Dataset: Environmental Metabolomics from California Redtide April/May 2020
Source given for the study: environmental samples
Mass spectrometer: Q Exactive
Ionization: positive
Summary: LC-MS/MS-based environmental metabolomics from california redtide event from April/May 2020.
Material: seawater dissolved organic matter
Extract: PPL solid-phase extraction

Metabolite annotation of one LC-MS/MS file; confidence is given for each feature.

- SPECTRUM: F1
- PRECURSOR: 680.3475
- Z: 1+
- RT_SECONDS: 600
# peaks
79.0548; 3
81.0705; 3
83.0498; 100 [C5H7O+]
87.0446; 23 [C4H7O2+]
91.0547; 3
93.0704; 4
95.0497; 3
97.0653; 7 [C6H9O+]
101.0602; 32 [C5H9O2+]
105.0704; 3
107.0858; 3
109.0652; 3
115.0757; 8 [C6H11O2+]
119.0706; 6 [C5H11O3+]
121.0648; 3
155.0703; 73 [C8H11O3+]
169.0860; 32 [C9H13O3+]
173.0811; 13 [C8H13O4+]
183.1014; 4 [C10H15O3+]
187.0968; 9 [C9H15O4+]
201.1118; 4 [C10H17O4+]
205.1065; 5 [C9H17O5+]
241.1061; 4
255.1218; 5
259.1172; 8 [C12H19O6+]
273.1331; 9 [C13H21O6+]
291.1444; 4
359.1703; 4 [C17H27O8+]
Interpretation: Likely formula C31H50O15 ([M+NH4]+, ion C31H54NO15+).

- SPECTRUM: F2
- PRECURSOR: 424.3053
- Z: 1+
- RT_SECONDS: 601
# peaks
79.0548; 63 [C6H7+]
81.0705; 71 [C6H9+]
91.0547; 89 [C7H7+]
93.0704; 74 [C7H9+]
95.0860; 41 [C7H11+]
105.0702; 84 [C8H9+]
107.0859; 54 [C8H11+]
117.0701; 85 [C9H9+]
119.0857; 87 [C9H11+]
121.1013; 40 [C9H13+]
129.0700; 69 [C10H9+]
131.0856; 100 [C10H11+]
133.1012; 47 [C10H13+]
135.0805; 38 [C9H11O+]
141.0698; 42 [C11H9+]
143.0855; 69 [C11H11+]
145.1011; 60 [C11H13+]
147.0804; 56 [C10H11O+]
149.0960; 45 [C10H13O+]
155.0854; 39 [C12H11+]
157.1011; 54 [C12H13+]
159.1168; 41 [C12H15+]
169.1010; 58 [C13H13+]
171.1167; 52 [C13H15+]
181.1010; 46 [C14H13+]
183.1168; 55 [C14H15+]
185.1324; 52 [C14H17+]
209.1325; 44 [C16H17+]
Interpretation: Likely formula C24H38O5 ([M+NH4]+, ion C24H42NO5+).

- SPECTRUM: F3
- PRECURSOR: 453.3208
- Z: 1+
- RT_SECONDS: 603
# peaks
79.0548; 35 [C6H7+]
81.0705; 50 [C6H9+]
85.0654; 19
91.0547; 46 [C7H7+]
93.0704; 56 [C7H9+]
95.0860; 48 [C7H11+]
97.0652; 58
105.0702; 36 [C8H9+]
107.0859; 48 [C8H11+]
109.1015; 19 [C8H13+]
111.0807; 27 [C7H11O+]
117.0701; 20 [C9H9+]
119.0857; 53 [C9H11+]
121.1014; 93 [C9H13+]
131.0856; 43 [C10H11+]
133.1013; 100 [C10H13+]
135.1168; 50 [C10H15+]
137.0962; 18
145.1011; 38 [C11H13+]
147.1168; 44 [C11H15+]
149.1325; 17 [C11H17+]
159.1168; 37 [C12H15+]
173.1325; 44 [C13H17+]
187.1480; 26 [C14H19+]
189.1637; 35 [C14H21+]
215.1793; 75
233.1899; 34
251.2003; 31
Interpretation: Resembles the [M+H]+ spectrum of Gymnemagenin (CC1(C)CC2C3=CCC4C5(C)CCC(O)C(C)(CO)C5CCC4(C)C3(C)CC(O)C2(CO)C(O)C1O, m/z 507.3680); the precursor differs by -C4H6. Ion C26H45O6+, neutral C26H44O6. Treat the relationship as a lead only.

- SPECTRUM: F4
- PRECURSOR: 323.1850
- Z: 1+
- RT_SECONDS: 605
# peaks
79.0548; 6 [C6H7+]
81.0704; 8 [C6H9+]
91.0547; 6 [C7H7+]
93.0703; 8 [C7H9+]
95.0860; 12 [C7H11+]
105.0702; 7 [C8H9+]
107.0858; 7 [C8H11+]
109.0651; 5 [C7H9O+]
109.1014; 5 [C8H13+]
117.0700; 5 [C9H9+]
119.0856; 7 [C9H11+]
121.1013; 7 [C9H13+]
123.0805; 6 [C8H11O+]
129.0698; 5 [C10H9+]
131.0856; 7 [C10H11+]
133.1012; 6 [C10H13+]
137.0961; 5 [C9H13O+]
143.0855; 5 [C11H11+]
145.1011; 6 [C11H13+]
149.0960; 9 [C10H13O+]
157.1010; 5 [C12H13+]
165.0910; 5 [C10H13O2+]
171.1167; 6 [C13H15+]
207.1012; 14 [C12H15O3+]
263.1638; 92 [C16H23O3+ (loss of C2H4O2)]
291.1594; 100 [C17H23O4+ (loss of CH4O)]
291.1943; 19
323.1870; 23 [C18H27O5+ (precursor)]
Interpretation: Composition C18H27O5+; not identified further.

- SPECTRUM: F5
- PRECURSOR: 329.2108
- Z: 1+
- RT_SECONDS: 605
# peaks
79.0548; 58 [C6H7+]
81.0704; 100 [C6H9+]
91.0547; 55 [C7H7+]
93.0703; 83 [C7H9+]
95.0859; 96 [C7H11+]
105.0702; 56 [C8H9+]
107.0494; 35 [C7H7O+]
107.0858; 68 [C8H11+]
109.0650; 48 [C7H9O+]
109.1014; 49 [C8H13+]
117.0700; 41 [C9H9+]
119.0856; 56 [C9H11+]
121.1013; 60 [C9H13+]
131.0855; 66 [C10H11+]
133.1012; 41 [C10H13+]
135.0804; 52 [C9H11O+]
135.1168; 39 [C10H15+]
143.0855; 41 [C11H11+]
145.1010; 52 [C11H13+]
147.0803; 36 [C10H11O+]
149.0596; 39
149.0960; 60 [C10H13O+]
157.1010; 33 [C12H13+]
159.1167; 36 [C12H15+]
243.2104; 37
279.1956; 44
297.1851; 33
329.2112; 64 [C21H29O3+ (precursor)]
Interpretation: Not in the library, but it fragments like 7-ethenyl-1,4a,7-trimethyl-6-oxo-2,3,4,8,8a,9,10,10a-octahydrophenanthrene-1-carboxylic acid (C=CC1(C)CC2CCC3C(C)(C(=O)O)CCCC3(C)C2=CC1=O) offset by +12.0000 = +C. That gives C21H28O3 ([M+H]+). Treat the relationship as a lead only.
